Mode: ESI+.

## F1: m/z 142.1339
{"data": [[70.0657, 100, "C4H8N+ loss of C3H8N2"], [118.9675, 95], [100.0509, 88], [84.0812, 87, "C5H10N+ loss of C2H6N2"], [100.0871, 81, "C4H10N3+ loss of C3H6"], [125.1071, 67, "C7H13N2+ loss of NH3"], [142.1339, 59, "C7H16N3+ precursor"], [59.0611, 57, "C2H7N2+ loss of C5H9N"], [56.0502, 56, "C3H6N+ loss of C4H10N2"], [112.0873, 48, "C5H10N3+ loss of C2H6"], [83.0608, 47, "C4H7N2+ loss of C3H9N"], [111.0921, 47, "C6H11N2+ loss of CH5N"], [72.0813, 37, "C4H10N+ loss of C3H6N2"], [59.9309, 37], [97.0764, 32, "C5H9N2+ loss of C2H7N"], [98.0718, 27, "C4H8N3+ loss of C3H8"], [99.0919, 27, "C5H11N2+ loss of C2H5N"], [96.0814, 22, "C6H10N+ loss of CH6N2"], [58.0659, 21, "C3H8N+ loss of C4H8N2"], [69.0704, 21, "C5H9+ loss of C2H7N3"], [99.0558, 18], [86.0606, 10]]}
ID: The ion is C7H16N3+. (p = 0.99). It comes off at 610 s.

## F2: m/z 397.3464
{"data": [[397.3456, 100, "C28H45O+ precursor"], [95.0859, 13, "C7H11+"], [81.0704, 13, "C6H9+"], [69.0704, 11, "C5H9+"], [135.1169, 8, "C10H15+"], [97.0651, 8, "C6H9O+"], [109.1013, 7, "C8H13+"], [57.0705, 7, "C4H9+"], [161.0962, 7, "C11H13O+"], [93.0701, 6, "C7H9+"], [107.0857, 6, "C8H11+"], [71.0861, 5, "C5H11+"], [149.0955, 5, "C10H13O+"], [55.0549, 5, "C4H7+"], [109.0649, 5, "C7H9O+"], [175.1118, 5, "C12H15O+"], [67.0548, 5, "C5H7+"], [83.0860, 4, "C6H11+"], [97.1013, 4, "C7H13+"], [163.1476, 4, "C12H19+"], [261.2562, 2], [121.0650, 2, "C8H9O+"]]}
ID: Likely formula C28H44O ([M+H]+, ion C28H45O+). Likely class: Steroids and steroid derivatives. (p = 0.73). It comes off at 613 s.
Structure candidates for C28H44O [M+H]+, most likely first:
- CC(C)C(C)CCC(C)C1CCC2C3C=CC4=CC(=O)CCC4(C)C3CCC12C (in silico), p=8%
- CC(C)CCCC(C)C1CCC2C3CCC4=CC(=O)C5CC5C4(C)C3CCC12C, p=4%
- not listed, p=88%

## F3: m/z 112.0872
{"data": [[112.0872, 100, "C5H10N3+ precursor"], [70.0657, 17, "C4H8N+ loss of CH2N2"], [71.0609, 12, "C3H7N2+ loss of C2H3N"], [95.0607, 8, "C5H7N2+ loss of NH3"], [85.0765, 8, "C4H9N2+ loss of HCN"], [68.0500, 4, "C4H6N+ loss of CH4N2"], [89.0023, 4], [54.0346, 2, "C3H4N+ loss of C2H6N2"], [71.0691, 2], [98.0076, 2], [58.0658, 2, "C3H8N+ loss of C2H2N2"], [97.0639, 1], [84.0561, 1, "C3H6N3+ loss of C2H4"], [83.0608, 1, "C4H7N2+ loss of CH3N"], [56.0503, 1, "C3H6N+ loss of C2H4N2"], [69.0454, 1], [84.0811, 1]]}
ID: The ion is C5H10N3+. (p = 1.00). It comes off at 614 s.

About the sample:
MS platform: Q Exactive Plus
Preparation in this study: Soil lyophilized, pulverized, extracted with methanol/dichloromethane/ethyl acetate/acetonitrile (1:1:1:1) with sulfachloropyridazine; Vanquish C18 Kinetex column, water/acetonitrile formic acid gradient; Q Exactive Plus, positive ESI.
Sample metadata: extract: methanol/dichloromethane/ethyl acetate/acetonitrile 1:1:1:1; setting: city: Spring; state: TX; method: C18 reverse phase, positive mode, Q Exactive Plus; material: backyard soil
Title: Universtiy of Oklahoma USA soils 2019
Repository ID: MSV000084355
